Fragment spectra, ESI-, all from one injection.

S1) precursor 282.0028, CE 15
282.0031 100 C9H9NNaO6S- precursor
215.1049 6
215.0999 7
214.0156 9
203.0517 8
202.0473 35 C9H9NNaO3-
187.0083 25 C7H7O4S-
173.0931 8
171.0749 11
135.0458 6 C8H7O2-
131.0826 13
128.0333 5
112.0014 13 C2H3NNaO3-
108.0537 5
107.0497 31 C7H7O-
96.9601 8 HO4S-
80.9672 6
72.0087 10 C2H2NO2-
Call: The ion is C9H9NNaO6S-. Another ion of the same compound would help confirm this. Confidence 0.96. It comes off at 1.3 min.

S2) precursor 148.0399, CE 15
148.0392 100 C8H6NO2- precursor
146.0247 5
131.0373 18
121.0480 8
120.0454 29 C7H6NO-
119.0368 7
92.0509 12 C6H6N-
Call: The ion is C8H6NO2-. Possibly formed in the source. Confidence 1.00. It comes off at 1.9 min.

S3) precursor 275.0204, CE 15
275.0200 23
196.0683 11
195.0650 100 C10H11O4-
151.0753 8 C9H11O2-
136.0523 23
135.0444 26 C8H7O2-
134.0368 8
119.0503 5
108.0215 6
Call: Tentative: Dihydro-ferulic acid sulfate (C10H12O7S, [M-H]-), COc1cc(CCC(=O)O)ccc1OS(=O)(=O)O, or a close isomer. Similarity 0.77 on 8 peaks. It comes off at 2.3 min.

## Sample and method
Instrument: Waters SYNAPT G2-S
